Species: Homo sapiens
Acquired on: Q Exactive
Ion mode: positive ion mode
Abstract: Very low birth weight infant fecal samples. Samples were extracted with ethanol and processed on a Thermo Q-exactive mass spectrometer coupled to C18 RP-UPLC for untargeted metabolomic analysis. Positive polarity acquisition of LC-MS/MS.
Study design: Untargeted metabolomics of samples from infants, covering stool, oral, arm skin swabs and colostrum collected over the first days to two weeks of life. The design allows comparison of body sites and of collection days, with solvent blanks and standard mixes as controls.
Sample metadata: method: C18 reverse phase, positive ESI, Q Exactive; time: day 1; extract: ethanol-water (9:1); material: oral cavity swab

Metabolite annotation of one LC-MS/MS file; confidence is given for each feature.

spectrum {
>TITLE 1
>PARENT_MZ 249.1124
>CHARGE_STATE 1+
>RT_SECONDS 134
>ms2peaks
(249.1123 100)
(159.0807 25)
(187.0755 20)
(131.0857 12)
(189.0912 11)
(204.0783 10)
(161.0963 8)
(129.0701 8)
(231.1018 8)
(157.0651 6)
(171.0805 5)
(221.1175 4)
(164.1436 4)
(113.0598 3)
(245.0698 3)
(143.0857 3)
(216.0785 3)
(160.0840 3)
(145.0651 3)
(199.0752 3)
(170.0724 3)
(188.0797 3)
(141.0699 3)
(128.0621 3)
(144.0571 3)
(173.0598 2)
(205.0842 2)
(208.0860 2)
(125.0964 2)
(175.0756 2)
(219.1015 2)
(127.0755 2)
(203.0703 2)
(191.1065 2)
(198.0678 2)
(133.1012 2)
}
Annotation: Composition C14H17O4+; not identified further.
Peaks:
- 249.1123 C14H17O4+ precursor
- 231.1018 C14H15O3+ (H2O lost)
- 221.1175 C13H17O3+ (CO lost)
- 219.1015 C13H15O3+ (CH2O lost)
- 216.0785 C13H12O3+•
- 204.0783 C12H12O3+•
- 203.0703 C12H11O3+ (C2H6O lost)
- 199.0752 C13H11O2+ (CH6O2 lost)
- 191.1065 C12H15O2+ (C2H2O2 lost)
- 189.0912 C12H13O2+ (C2H4O2 lost)
- 187.0755 C12H11O2+ (C2H6O2 lost)
- 175.0756 C11H11O2+ (C3H6O2 lost)
- 173.0598 C11H9O2+ (C3H8O2 lost)
- 171.0805 C12H11O+ (C2H6O3 lost)
- 170.0724 C12H10O+•
- 161.0963 C11H13O+ (C3H4O3 lost)
- 159.0807 C11H11O+ (C3H6O3 lost)
- 157.0651 C11H9O+ (C3H8O3 lost)
- 145.0651 C10H9O+
- 143.0857 C11H11+
- 141.0699 C11H9+
- 133.1012 C10H13+
- 131.0857 C10H11+
- 129.0701 C10H9+
- 127.0755 C7H11O2+
- 125.0964 C8H13O+
- 113.0598 C6H9O2+

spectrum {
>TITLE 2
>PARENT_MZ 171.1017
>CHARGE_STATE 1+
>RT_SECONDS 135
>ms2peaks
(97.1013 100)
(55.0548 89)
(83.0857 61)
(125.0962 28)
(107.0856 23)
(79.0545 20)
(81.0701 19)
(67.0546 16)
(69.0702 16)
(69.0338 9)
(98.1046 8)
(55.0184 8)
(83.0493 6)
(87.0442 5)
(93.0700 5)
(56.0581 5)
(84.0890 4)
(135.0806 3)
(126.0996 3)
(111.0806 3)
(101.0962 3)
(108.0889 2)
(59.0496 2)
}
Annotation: Composition C9H15O3+; not identified further. Class: Lactones.
Peaks:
- 125.0962 C8H13O+ (CH2O2 lost)
- 107.0856 C8H11+ (CH2O2 + H2O lost)
- 97.1013 C7H13+ (C2H2O3 lost)
- 93.0700 C7H9+ (C2H6O3 lost)
- 87.0442 C4H7O2+ (C5H8O lost)
- 83.0857 C6H11+ (C3H4O3 lost)
- 83.0493 C5H7O+ (C4H8O2 lost)
- 81.0701 C6H9+ (C3H6O3 lost)
- 79.0545 C6H7+ (C3H8O3 lost)
- 69.0702 C5H9+
- 69.0338 C4H5O+
- 67.0546 C5H7+
- 55.0548 C4H7+
- 55.0184 C3H3O+

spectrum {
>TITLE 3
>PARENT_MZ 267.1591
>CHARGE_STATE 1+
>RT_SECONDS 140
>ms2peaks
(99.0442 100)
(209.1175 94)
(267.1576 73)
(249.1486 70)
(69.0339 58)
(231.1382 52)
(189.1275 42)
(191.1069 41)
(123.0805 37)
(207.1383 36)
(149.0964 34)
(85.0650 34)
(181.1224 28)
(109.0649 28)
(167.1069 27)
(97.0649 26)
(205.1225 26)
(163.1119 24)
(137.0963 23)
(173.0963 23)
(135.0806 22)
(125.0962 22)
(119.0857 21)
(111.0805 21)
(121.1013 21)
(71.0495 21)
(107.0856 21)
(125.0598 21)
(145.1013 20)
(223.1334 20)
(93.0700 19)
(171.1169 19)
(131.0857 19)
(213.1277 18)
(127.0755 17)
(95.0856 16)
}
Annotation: Composition C15H23O4+; not identified further.
Peaks:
- 267.1576 C15H23O4+ precursor
- 249.1486 C15H21O3+ (H2O lost)
- 231.1382 C15H19O2+ (2 H2O lost)
- 223.1334 C13H19O3+ (C2H4O lost)
- 213.1277 C15H17O+ (3 H2O lost)
- 209.1175 C12H17O3+ (C3H6O lost)
- 207.1383 C13H19O2+ (C2H4O2 lost)
- 205.1225 C13H17O2+ (C2H6O2 lost)
- 191.1069 C12H15O2+ (C3H8O2 lost)
- 189.1275 C13H17O+ (C2H6O3 lost)
- 181.1224 C11H17O2+ (C4H6O2 lost)
- 173.0963 C12H13O+ (C3H10O3 lost)
- 171.1169 C13H15+ (C2H8O4 lost)
- 167.1069 C10H15O2+
- 163.1119 C11H15O+
- 149.0964 C10H13O+
- 145.1013 C11H13+
- 137.0963 C9H13O+
- 135.0806 C9H11O+
- 131.0857 C10H11+
- 127.0755 C7H11O2+
- 125.0962 C8H13O+
- 125.0598 C7H9O2+
- 121.1013 C9H13+
- 119.0857 C9H11+
- 111.0805 C7H11O+
- 109.0649 C7H9O+
- 107.0856 C8H11+
- 99.0442 C5H7O2+
- 97.0649 C6H9O+
- 95.0856 C7H11+
- 93.0700 C7H9+
- 85.0650 C5H9O+
- 71.0495 C4H7O+
- 69.0339 C4H5O+

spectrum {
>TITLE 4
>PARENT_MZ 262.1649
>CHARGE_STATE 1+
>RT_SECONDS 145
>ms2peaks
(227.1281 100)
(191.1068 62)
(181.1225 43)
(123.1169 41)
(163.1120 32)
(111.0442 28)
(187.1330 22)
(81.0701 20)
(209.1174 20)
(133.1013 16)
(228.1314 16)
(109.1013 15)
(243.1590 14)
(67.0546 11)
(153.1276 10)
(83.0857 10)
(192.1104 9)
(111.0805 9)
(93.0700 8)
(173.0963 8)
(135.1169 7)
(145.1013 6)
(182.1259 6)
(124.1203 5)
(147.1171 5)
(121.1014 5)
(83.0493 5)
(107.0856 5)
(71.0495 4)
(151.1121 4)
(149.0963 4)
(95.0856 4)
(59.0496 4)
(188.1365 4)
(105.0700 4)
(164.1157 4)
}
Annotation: Likely formula C12H20O5 ([M+NH4]+, ion C12H24NO5+).
Candidates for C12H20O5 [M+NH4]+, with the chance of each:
- 4-Oxododecanedioic acid, O=C(O)CCCCCCCC(=O)CCC(=O)O, p=30%
- 6-Oxododecanedioic acid, O=C(O)CCCCCC(=O)CCCCC(=O)O, p=4%
- not listed, p=66%
Peaks:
- 227.1281 C12H19O4+ (H2O + NH3 lost)
- 209.1174 C12H17O3+ (2 H2O + NH3 lost)
- 191.1068 C12H15O2+ (H9NO3 lost)
- 187.1330 C10H19O3+ (C2H5NO2 lost)
- 181.1225 C11H17O2+ (CH7NO3 lost)
- 173.0963 C12H13O+ (H11NO4 lost)
- 163.1120 C11H15O+ (CH9NO4 lost)
- 153.1276 C10H17O+
- 151.1121 C10H15O+
- 149.0963 C10H13O+
- 147.1171 C11H15+
- 145.1013 C11H13+
- 135.1169 C10H15+
- 133.1013 C10H13+
- 123.1169 C9H15+
- 121.1014 C9H13+
- 111.0805 C7H11O+
- 111.0442 C6H7O2+
- 109.1013 C8H13+
- 107.0856 C8H11+
- 95.0856 C7H11+
- 93.0700 C7H9+
- 83.0857 C6H11+
- 83.0493 C5H7O+
- 81.0701 C6H9+
- 71.0495 C4H7O+
- 67.0546 C5H7+

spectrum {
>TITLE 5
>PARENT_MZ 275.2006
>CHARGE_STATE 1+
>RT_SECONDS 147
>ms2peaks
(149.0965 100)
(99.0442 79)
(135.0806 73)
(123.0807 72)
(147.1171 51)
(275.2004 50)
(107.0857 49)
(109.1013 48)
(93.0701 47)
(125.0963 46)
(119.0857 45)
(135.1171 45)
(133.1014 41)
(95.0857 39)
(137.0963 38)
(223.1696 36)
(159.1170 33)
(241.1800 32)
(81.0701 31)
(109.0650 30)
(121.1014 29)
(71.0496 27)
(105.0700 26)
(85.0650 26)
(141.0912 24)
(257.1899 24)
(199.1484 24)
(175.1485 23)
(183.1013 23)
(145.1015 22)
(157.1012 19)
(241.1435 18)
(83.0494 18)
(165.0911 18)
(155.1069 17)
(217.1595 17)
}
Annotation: Composition C18H27O2+; not identified further.
Peaks:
- 275.2004 C18H27O2+ precursor
- 257.1899 C18H25O+ (H2O lost)
- 223.1696 C14H23O2+ (C4H4 lost)
- 217.1595 C15H21O+ (C3H6O lost)
- 199.1484 C15H19+ (C3H8O2 lost)
- 175.1485 C13H19+
- 165.0911 C10H13O2+
- 159.1170 C12H15+
- 157.1012 C12H13+
- 155.1069 C9H15O2+
- 149.0965 C10H13O+
- 147.1171 C11H15+
- 145.1015 C11H13+
- 141.0912 C8H13O2+
- 137.0963 C9H13O+
- 135.1171 C10H15+
- 135.0806 C9H11O+
- 133.1014 C10H13+
- 125.0963 C8H13O+
- 121.1014 C9H13+
- 119.0857 C9H11+
- 109.1013 C8H13+
- 109.0650 C7H9O+
- 107.0857 C8H11+
- 105.0700 C8H9+
- 99.0442 C5H7O2+
- 95.0857 C7H11+
- 93.0701 C7H9+
- 85.0650 C5H9O+
- 83.0494 C5H7O+
- 81.0701 C6H9+
- 71.0496 C4H7O+

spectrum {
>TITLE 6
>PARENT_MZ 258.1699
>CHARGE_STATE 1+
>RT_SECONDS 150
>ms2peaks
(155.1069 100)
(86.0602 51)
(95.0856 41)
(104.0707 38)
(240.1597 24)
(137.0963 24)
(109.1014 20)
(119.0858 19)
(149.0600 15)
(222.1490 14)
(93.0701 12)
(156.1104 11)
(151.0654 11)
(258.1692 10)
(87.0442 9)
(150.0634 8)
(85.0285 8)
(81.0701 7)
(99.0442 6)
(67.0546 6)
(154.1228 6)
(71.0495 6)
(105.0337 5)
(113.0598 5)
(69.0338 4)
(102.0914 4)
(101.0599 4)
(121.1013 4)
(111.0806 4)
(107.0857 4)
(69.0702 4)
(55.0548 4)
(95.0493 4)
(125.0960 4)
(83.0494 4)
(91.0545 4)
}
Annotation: Likely formula C13H23NO4 ([M+H]+, ion C13H24NO4+).
Peaks:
- 258.1692 C13H24NO4+ precursor
- 240.1597 C13H22NO3+ (H2O lost)
- 222.1490 C13H20NO2+ (2 H2O lost)
- 155.1069 C9H15O2+
- 154.1228 C9H16NO+
- 137.0963 C9H13O+
- 121.1013 C9H13+
- 119.0858 C9H11+
- 113.0598 C6H9O2+
- 111.0806 C7H11O+
- 109.1014 C8H13+
- 107.0857 C8H11+
- 105.0337 C7H5O+
- 104.0707 C4H10NO2+
- 102.0914 C5H12NO+
- 101.0599 C5H9O2+
- 99.0442 C5H7O2+
- 95.0856 C7H11+
- 93.0701 C7H9+
- 87.0442 C4H7O2+
- 86.0602 C4H8NO+
- 85.0285 C4H5O2+
- 81.0701 C6H9+
- 71.0495 C4H7O+
- 69.0338 C4H5O+
- 67.0546 C5H7+

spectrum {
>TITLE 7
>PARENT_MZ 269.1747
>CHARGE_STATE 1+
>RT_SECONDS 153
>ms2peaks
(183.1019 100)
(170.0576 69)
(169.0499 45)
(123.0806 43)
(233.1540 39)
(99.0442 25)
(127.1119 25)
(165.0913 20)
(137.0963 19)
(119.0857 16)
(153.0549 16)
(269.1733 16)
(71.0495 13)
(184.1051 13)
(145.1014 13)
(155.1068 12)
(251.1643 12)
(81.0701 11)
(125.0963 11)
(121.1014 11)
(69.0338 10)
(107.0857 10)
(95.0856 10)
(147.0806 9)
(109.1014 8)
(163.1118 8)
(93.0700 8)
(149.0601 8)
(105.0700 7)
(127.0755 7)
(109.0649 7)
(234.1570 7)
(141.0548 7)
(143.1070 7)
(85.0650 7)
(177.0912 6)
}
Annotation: Composition C15H25O4+; not identified further.
Peaks:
- 269.1733 C15H25O4+ precursor
- 251.1643 C15H23O3+ (H2O lost)
- 233.1540 C15H21O2+ (2 H2O lost)
- 183.1019 C10H15O3+ (C5H10O lost)
- 170.0576 C8H10O4+•
- 169.0499 C8H9O4+
- 165.0913 C10H13O2+
- 163.1118 C11H15O+
- 155.1068 C9H15O2+
- 153.0549 C8H9O3+
- 147.0806 C10H11O+
- 145.1014 C11H13+
- 143.1070 C8H15O2+
- 141.0548 C7H9O3+
- 137.0963 C9H13O+
- 127.1119 C8H15O+
- 127.0755 C7H11O2+
- 125.0963 C8H13O+
- 121.1014 C9H13+
- 119.0857 C9H11+
- 109.1014 C8H13+
- 109.0649 C7H9O+
- 107.0857 C8H11+
- 105.0700 C8H9+
- 99.0442 C5H7O2+
- 95.0856 C7H11+
- 93.0700 C7H9+
- 85.0650 C5H9O+
- 81.0701 C6H9+
- 71.0495 C4H7O+
- 69.0338 C4H5O+

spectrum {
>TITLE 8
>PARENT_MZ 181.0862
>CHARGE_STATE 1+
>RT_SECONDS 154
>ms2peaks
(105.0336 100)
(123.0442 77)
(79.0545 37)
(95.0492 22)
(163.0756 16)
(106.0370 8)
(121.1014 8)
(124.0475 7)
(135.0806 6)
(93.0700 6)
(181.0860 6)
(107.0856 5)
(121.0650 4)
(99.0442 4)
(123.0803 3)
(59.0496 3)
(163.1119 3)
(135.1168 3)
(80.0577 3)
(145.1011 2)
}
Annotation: Composition C10H13O3+; not identified further.
Peaks:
- 181.0860 C10H13O3+ precursor
- 163.0756 C10H11O2+ (H2O lost)
- 135.0806 C9H11O+ (CH2O2 lost)
- 123.0442 C7H7O2+ (C3H6O lost)
- 107.0856 C8H11+ (C2H2O3 lost)
- 105.0336 C7H5O+ (C3H8O2 lost)
- 95.0492 C6H7O+ (C4H6O2 lost)
- 93.0700 C7H9+ (C3H4O3 lost)
- 79.0545 C6H7+

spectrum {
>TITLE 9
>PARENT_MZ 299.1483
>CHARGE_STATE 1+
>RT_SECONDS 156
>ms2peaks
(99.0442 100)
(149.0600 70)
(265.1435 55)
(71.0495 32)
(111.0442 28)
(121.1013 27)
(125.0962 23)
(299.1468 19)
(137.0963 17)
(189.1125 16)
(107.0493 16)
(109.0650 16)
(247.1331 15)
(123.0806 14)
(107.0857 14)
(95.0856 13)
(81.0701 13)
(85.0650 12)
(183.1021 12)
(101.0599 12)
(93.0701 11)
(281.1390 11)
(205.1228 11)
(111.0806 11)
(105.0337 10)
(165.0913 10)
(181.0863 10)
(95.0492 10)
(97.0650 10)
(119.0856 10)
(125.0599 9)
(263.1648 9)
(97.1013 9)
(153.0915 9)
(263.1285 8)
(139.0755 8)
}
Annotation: Likely formula C15H22O6 ([M+H]+, ion C15H23O6+).
Candidates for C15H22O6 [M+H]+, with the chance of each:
- 2-[2-[2-(2-hydroxyethoxy)ethoxy]ethoxy]ethyl benzoate, O=C(OCCOCCOCCOCCO)c1ccccc1, p=49%
- O=C(c1ccccc1)C(O)COCCOCCOCCO, p=4%
- not listed, p=47%
Peaks:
- 299.1468 C15H23O6+ precursor
- 281.1390 C15H21O5+ (H2O lost)
- 263.1285 C15H19O4+ (2 H2O lost)
- 205.1228 C13H17O2+ (C2H6O4 lost)
- 189.1125 C9H17O4+
- 183.1021 C10H15O3+
- 181.0863 C10H13O3+
- 165.0913 C10H13O2+
- 153.0915 C9H13O2+
- 149.0600 C9H9O2+
- 139.0755 C8H11O2+
- 137.0963 C9H13O+
- 125.0962 C8H13O+
- 125.0599 C7H9O2+
- 121.1013 C9H13+
- 119.0856 C9H11+
- 111.0806 C7H11O+
- 111.0442 C6H7O2+
- 109.0650 C7H9O+
- 107.0857 C8H11+
- 107.0493 C7H7O+
- 105.0337 C7H5O+
- 101.0599 C5H9O2+
- 99.0442 C5H7O2+
- 97.1013 C7H13+
- 97.0650 C6H9O+
- 95.0856 C7H11+
- 95.0492 C6H7O+
- 93.0701 C7H9+
- 85.0650 C5H9O+
- 81.0701 C6H9+
- 71.0495 C4H7O+

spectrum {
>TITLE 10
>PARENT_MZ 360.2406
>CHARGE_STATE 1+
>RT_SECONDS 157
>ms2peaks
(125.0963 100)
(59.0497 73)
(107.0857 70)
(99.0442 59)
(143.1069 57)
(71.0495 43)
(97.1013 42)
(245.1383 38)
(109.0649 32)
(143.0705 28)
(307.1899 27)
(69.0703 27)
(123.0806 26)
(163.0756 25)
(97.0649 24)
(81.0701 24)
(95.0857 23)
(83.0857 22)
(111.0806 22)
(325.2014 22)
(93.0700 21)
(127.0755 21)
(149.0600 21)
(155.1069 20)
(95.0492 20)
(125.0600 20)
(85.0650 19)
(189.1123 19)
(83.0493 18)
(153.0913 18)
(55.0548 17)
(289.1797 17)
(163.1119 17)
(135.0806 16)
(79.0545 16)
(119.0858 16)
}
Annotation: Likely formula C18H30O6 ([M+NH4]+, ion C18H34NO6+).
Peaks:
- 325.2014 C18H29O5+ (H2O + NH3 lost)
- 307.1899 C18H27O4+ (2 H2O + NH3 lost)
- 289.1797 C18H25O3+ (H9NO3 lost)
- 245.1383 C12H21O5+
- 189.1123 C9H17O4+
- 163.1119 C11H15O+
- 163.0756 C10H11O2+
- 155.1069 C9H15O2+
- 153.0913 C9H13O2+
- 149.0600 C9H9O2+
- 143.1069 C8H15O2+
- 143.0705 C7H11O3+
- 135.0806 C9H11O+
- 127.0755 C7H11O2+
- 125.0963 C8H13O+
- 125.0600 C7H9O2+
- 119.0858 C9H11+
- 111.0806 C7H11O+
- 109.0649 C7H9O+
- 107.0857 C8H11+
- 99.0442 C5H7O2+
- 97.1013 C7H13+
- 97.0649 C6H9O+
- 95.0857 C7H11+
- 95.0492 C6H7O+
- 93.0700 C7H9+
- 85.0650 C5H9O+
- 83.0857 C6H11+
- 83.0493 C5H7O+
- 81.0701 C6H9+
- 79.0545 C6H7+
- 71.0495 C4H7O+
- 69.0703 C5H9+
- 59.0497 C3H7O+
- 55.0548 C4H7+

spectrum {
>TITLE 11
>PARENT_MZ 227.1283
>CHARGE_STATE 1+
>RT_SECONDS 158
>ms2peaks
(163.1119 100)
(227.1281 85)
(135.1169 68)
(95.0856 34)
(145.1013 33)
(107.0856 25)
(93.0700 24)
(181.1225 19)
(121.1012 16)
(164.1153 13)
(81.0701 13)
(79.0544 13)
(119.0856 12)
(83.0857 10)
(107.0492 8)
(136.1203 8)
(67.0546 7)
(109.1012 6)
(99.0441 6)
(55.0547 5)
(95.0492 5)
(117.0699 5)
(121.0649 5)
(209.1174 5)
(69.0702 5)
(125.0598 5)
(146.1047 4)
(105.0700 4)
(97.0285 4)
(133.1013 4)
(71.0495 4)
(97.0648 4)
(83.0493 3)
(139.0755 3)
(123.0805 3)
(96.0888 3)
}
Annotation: Level 3: related to the [M+H]+ ion of Dodecanedioic acid, O=C(O)CCCCCCCCCCC(=O)O, with -H4 (-4.0313 Da). (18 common, 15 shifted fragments) That gives C12H18O4 ([M+H]+). The link is tentative.
Peaks:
- 227.1281 C12H19O4+ precursor
- 209.1174 C12H17O3+ (H2O lost)
- 181.1225 C11H17O2+ (CH2O2 lost)
- 163.1119 C11H15O+ (CH2O2 + H2O lost)
- 145.1013 C11H13+ (CH6O4 lost)
- 135.1169 C10H15+ (C2H4O4 lost)
- 133.1013 C10H13+ (C2H6O4 lost)
- 125.0598 C7H9O2+
- 121.1012 C9H13+
- 121.0649 C8H9O+
- 119.0856 C9H11+
- 117.0699 C9H9+
- 109.1012 C8H13+
- 107.0856 C8H11+
- 107.0492 C7H7O+
- 105.0700 C8H9+
- 97.0648 C6H9O+
- 97.0285 C5H5O2+
- 95.0856 C7H11+
- 95.0492 C6H7O+
- 93.0700 C7H9+
- 83.0857 C6H11+
- 83.0493 C5H7O+
- 81.0701 C6H9+
- 79.0544 C6H7+
- 71.0495 C4H7O+
- 69.0702 C5H9+
- 67.0546 C5H7+
- 55.0547 C4H7+

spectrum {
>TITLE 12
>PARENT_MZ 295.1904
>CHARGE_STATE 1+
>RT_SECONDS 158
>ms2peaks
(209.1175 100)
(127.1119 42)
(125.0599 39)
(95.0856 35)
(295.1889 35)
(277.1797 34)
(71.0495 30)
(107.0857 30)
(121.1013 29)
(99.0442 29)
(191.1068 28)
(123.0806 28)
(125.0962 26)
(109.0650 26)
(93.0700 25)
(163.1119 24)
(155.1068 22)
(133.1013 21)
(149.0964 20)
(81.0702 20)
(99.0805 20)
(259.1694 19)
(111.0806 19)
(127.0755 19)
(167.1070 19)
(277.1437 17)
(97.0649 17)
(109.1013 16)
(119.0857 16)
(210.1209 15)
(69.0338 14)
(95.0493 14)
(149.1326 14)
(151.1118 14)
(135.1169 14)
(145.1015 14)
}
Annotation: Composition C17H27O4+; not identified further.
Peaks:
- 295.1889 C17H27O4+ precursor
- 277.1797 C17H25O3+ (H2O lost)
- 259.1694 C17H23O2+ (2 H2O lost)
- 209.1175 C12H17O3+ (C5H10O lost)
- 191.1068 C12H15O2+
- 167.1070 C10H15O2+
- 163.1119 C11H15O+
- 155.1068 C9H15O2+
- 151.1118 C10H15O+
- 149.1326 C11H17+
- 149.0964 C10H13O+
- 145.1015 C11H13+
- 135.1169 C10H15+
- 133.1013 C10H13+
- 127.1119 C8H15O+
- 127.0755 C7H11O2+
- 125.0962 C8H13O+
- 125.0599 C7H9O2+
- 121.1013 C9H13+
- 119.0857 C9H11+
- 111.0806 C7H11O+
- 109.1013 C8H13+
- 109.0650 C7H9O+
- 107.0857 C8H11+
- 99.0805 C6H11O+
- 99.0442 C5H7O2+
- 97.0649 C6H9O+
- 95.0856 C7H11+
- 95.0493 C6H7O+
- 93.0700 C7H9+
- 81.0702 C6H9+
- 71.0495 C4H7O+
- 69.0338 C4H5O+

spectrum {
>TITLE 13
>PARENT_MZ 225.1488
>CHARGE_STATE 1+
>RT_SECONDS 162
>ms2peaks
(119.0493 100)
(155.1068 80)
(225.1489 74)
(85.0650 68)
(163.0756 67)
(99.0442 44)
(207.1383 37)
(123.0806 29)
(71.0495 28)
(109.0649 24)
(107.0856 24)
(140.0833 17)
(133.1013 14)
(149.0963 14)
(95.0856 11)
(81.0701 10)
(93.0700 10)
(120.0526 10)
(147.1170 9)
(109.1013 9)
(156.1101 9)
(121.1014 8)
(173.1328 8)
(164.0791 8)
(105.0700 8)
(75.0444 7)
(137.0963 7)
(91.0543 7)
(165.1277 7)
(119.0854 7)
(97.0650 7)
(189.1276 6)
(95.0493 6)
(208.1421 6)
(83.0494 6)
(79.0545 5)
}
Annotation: Composition C13H21O3+; not identified further.
Peaks:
- 225.1489 C13H21O3+ precursor
- 207.1383 C13H19O2+ (H2O lost)
- 189.1276 C13H17O+ (2 H2O lost)
- 165.1277 C11H17O+ (C2H4O2 lost)
- 163.0756 C10H11O2+ (C3H10O lost)
- 155.1068 C9H15O2+ (C4H6O lost)
- 149.0963 C10H13O+ (C3H8O2 lost)
- 147.1170 C11H15+ (C2H6O3 lost)
- 137.0963 C9H13O+ (C4H8O2 lost)
- 133.1013 C10H13+ (C3H8O3 lost)
- 121.1014 C9H13+
- 119.0854 C9H11+
- 119.0493 C8H7O+
- 109.1013 C8H13+
- 109.0649 C7H9O+
- 107.0856 C8H11+
- 105.0700 C8H9+
- 99.0442 C5H7O2+
- 97.0650 C6H9O+
- 95.0856 C7H11+
- 95.0493 C6H7O+
- 93.0700 C7H9+
- 91.0543 C7H7+
- 85.0650 C5H9O+
- 83.0494 C5H7O+
- 81.0701 C6H9+
- 79.0545 C6H7+
- 75.0444 C3H7O2+
- 71.0495 C4H7O+

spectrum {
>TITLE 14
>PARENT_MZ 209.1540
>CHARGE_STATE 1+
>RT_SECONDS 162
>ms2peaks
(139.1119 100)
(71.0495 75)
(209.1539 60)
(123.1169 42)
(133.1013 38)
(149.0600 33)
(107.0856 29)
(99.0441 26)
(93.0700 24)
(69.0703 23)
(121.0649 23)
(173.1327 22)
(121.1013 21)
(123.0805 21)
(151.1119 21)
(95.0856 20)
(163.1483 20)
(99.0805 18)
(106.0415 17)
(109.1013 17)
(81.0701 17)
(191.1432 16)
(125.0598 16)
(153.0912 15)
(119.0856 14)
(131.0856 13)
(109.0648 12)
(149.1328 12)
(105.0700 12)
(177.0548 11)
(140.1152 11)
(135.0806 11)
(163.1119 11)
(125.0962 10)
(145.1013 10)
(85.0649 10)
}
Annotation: Composition C13H21O2+; not identified further.
Peaks:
- 209.1539 C13H21O2+ precursor
- 191.1432 C13H19O+ (H2O lost)
- 173.1327 C13H17+ (2 H2O lost)
- 163.1483 C12H19+ (CH2O2 lost)
- 163.1119 C11H15O+ (C2H6O lost)
- 153.0912 C9H13O2+ (C4H8 lost)
- 151.1119 C10H15O+ (C3H6O lost)
- 149.1328 C11H17+ (C2H4O2 lost)
- 145.1013 C11H13+ (C2H8O2 lost)
- 139.1119 C9H15O+ (C4H6O lost)
- 135.0806 C9H11O+ (C4H10O lost)
- 133.1013 C10H13+ (C3H8O2 lost)
- 131.0856 C10H11+ (C3H10O2 lost)
- 125.0962 C8H13O+ (C5H8O lost)
- 125.0598 C7H9O2+ (C6H12 lost)
- 123.1169 C9H15+ (C4H6O2 lost)
- 121.1013 C9H13+ (C4H8O2 lost)
- 121.0649 C8H9O+ (C5H12O lost)
- 119.0856 C9H11+ (C4H10O2 lost)
- 109.1013 C8H13+
- 109.0648 C7H9O+
- 107.0856 C8H11+
- 106.0415 C7H6O+•
- 105.0700 C8H9+
- 99.0805 C6H11O+
- 99.0441 C5H7O2+
- 95.0856 C7H11+
- 93.0700 C7H9+
- 85.0649 C5H9O+
- 81.0701 C6H9+
- 71.0495 C4H7O+
- 69.0703 C5H9+

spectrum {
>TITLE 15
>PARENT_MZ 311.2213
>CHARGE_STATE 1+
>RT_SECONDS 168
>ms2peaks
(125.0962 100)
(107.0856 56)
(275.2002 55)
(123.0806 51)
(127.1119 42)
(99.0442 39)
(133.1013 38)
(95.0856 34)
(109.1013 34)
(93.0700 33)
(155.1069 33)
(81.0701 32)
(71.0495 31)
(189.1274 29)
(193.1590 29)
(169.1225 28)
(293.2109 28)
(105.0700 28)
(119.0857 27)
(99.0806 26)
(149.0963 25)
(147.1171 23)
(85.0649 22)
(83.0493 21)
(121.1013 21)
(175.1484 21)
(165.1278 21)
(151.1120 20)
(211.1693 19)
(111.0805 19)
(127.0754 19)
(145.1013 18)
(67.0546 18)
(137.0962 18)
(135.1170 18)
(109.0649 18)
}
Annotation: Composition C18H31O4+; not identified further.
Peaks:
- 293.2109 C18H29O3+ (H2O lost)
- 275.2002 C18H27O2+ (2 H2O lost)
- 211.1693 C13H23O2+
- 193.1590 C13H21O+
- 175.1484 C13H19+
- 169.1225 C10H17O2+
- 165.1278 C11H17O+
- 155.1069 C9H15O2+
- 151.1120 C10H15O+
- 149.0963 C10H13O+
- 147.1171 C11H15+
- 145.1013 C11H13+
- 137.0962 C9H13O+
- 135.1170 C10H15+
- 133.1013 C10H13+
- 127.1119 C8H15O+
- 127.0754 C7H11O2+
- 125.0962 C8H13O+
- 121.1013 C9H13+
- 119.0857 C9H11+
- 111.0805 C7H11O+
- 109.1013 C8H13+
- 109.0649 C7H9O+
- 107.0856 C8H11+
- 105.0700 C8H9+
- 99.0806 C6H11O+
- 99.0442 C5H7O2+
- 95.0856 C7H11+
- 93.0700 C7H9+
- 85.0649 C5H9O+
- 83.0493 C5H7O+
- 81.0701 C6H9+
- 71.0495 C4H7O+
- 67.0546 C5H7+

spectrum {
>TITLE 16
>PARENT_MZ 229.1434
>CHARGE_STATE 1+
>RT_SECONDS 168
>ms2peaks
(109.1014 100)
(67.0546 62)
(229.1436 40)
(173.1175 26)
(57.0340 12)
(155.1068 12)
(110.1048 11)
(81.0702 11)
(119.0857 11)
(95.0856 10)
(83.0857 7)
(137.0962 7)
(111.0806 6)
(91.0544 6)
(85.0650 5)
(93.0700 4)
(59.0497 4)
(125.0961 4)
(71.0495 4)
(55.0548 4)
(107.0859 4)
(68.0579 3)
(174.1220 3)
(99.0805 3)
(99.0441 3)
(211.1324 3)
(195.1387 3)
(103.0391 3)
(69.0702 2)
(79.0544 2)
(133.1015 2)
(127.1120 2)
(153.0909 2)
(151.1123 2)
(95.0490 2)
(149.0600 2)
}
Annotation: Composition C12H21O4+; not identified further.
Peaks:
- 229.1436 C12H21O4+ precursor
- 173.1175 C9H17O3+ (C3H4O lost)
- 155.1068 C9H15O2+ (C3H6O2 lost)
- 137.0962 C9H13O+ (C3H8O3 lost)
- 125.0961 C8H13O+
- 119.0857 C9H11+
- 111.0806 C7H11O+
- 109.1014 C8H13+
- 95.0856 C7H11+
- 93.0700 C7H9+
- 91.0544 C7H7+
- 85.0650 C5H9O+
- 83.0857 C6H11+
- 81.0702 C6H9+
- 71.0495 C4H7O+
- 67.0546 C5H7+
- 59.0497 C3H7O+
- 57.0340 C3H5O+
- 55.0548 C4H7+

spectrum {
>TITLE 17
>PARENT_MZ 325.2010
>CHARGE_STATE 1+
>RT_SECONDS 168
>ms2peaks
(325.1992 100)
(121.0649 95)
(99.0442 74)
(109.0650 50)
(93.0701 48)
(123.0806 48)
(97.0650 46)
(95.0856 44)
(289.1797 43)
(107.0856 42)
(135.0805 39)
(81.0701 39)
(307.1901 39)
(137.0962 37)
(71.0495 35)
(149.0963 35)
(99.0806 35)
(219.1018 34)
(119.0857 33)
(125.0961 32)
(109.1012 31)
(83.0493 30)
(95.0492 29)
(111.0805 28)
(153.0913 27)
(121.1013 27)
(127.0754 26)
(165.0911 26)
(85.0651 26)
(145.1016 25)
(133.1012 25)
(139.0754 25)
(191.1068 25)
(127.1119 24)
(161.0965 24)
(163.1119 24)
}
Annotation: Composition C18H29O5+; not identified further.
Peaks:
- 325.1992 C18H29O5+ precursor
- 307.1901 C18H27O4+ (H2O lost)
- 289.1797 C18H25O3+ (2 H2O lost)
- 191.1068 C12H15O2+
- 165.0911 C10H13O2+
- 163.1119 C11H15O+
- 161.0965 C11H13O+
- 153.0913 C9H13O2+
- 149.0963 C10H13O+
- 145.1016 C11H13+
- 139.0754 C8H11O2+
- 137.0962 C9H13O+
- 135.0805 C9H11O+
- 133.1012 C10H13+
- 127.1119 C8H15O+
- 127.0754 C7H11O2+
- 125.0961 C8H13O+
- 121.1013 C9H13+
- 121.0649 C8H9O+
- 119.0857 C9H11+
- 111.0805 C7H11O+
- 109.1012 C8H13+
- 109.0650 C7H9O+
- 107.0856 C8H11+
- 99.0806 C6H11O+
- 99.0442 C5H7O2+
- 97.0650 C6H9O+
- 95.0856 C7H11+
- 95.0492 C6H7O+
- 93.0701 C7H9+
- 85.0651 C5H9O+
- 83.0493 C5H7O+
- 81.0701 C6H9+
- 71.0495 C4H7O+

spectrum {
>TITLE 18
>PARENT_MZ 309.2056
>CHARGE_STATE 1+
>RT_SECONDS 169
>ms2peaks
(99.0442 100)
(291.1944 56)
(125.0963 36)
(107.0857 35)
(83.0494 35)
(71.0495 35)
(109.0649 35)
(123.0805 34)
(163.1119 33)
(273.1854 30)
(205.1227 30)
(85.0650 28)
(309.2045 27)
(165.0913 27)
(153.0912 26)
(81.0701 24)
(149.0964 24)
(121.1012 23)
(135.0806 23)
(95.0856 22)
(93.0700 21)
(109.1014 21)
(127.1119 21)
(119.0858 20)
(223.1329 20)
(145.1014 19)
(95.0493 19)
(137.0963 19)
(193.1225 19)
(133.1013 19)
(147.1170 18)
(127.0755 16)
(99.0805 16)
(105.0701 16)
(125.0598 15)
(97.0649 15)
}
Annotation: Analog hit: FA 18:3;O2 | [M+H-H2O]+ | delta +15.9949 | +O. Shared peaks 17, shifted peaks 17. Ion formula C18H29O4+. Treat the relationship as a lead only.
Peaks:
- 309.2045 C18H29O4+ precursor
- 291.1944 C18H27O3+ (H2O lost)
- 223.1329 C13H19O3+ (C5H10O lost)
- 205.1227 C13H17O2+
- 193.1225 C12H17O2+
- 165.0913 C10H13O2+
- 163.1119 C11H15O+
- 153.0912 C9H13O2+
- 149.0964 C10H13O+
- 147.1170 C11H15+
- 145.1014 C11H13+
- 137.0963 C9H13O+
- 135.0806 C9H11O+
- 133.1013 C10H13+
- 127.0755 C7H11O2+
- 125.0963 C8H13O+
- 125.0598 C7H9O2+
- 121.1012 C9H13+
- 119.0858 C9H11+
- 109.1014 C8H13+
- 109.0649 C7H9O+
- 107.0857 C8H11+
- 105.0701 C8H9+
- 99.0805 C6H11O+
- 99.0442 C5H7O2+
- 97.0649 C6H9O+
- 95.0856 C7H11+
- 95.0493 C6H7O+
- 93.0700 C7H9+
- 85.0650 C5H9O+
- 83.0494 C5H7O+
- 81.0701 C6H9+
- 71.0495 C4H7O+
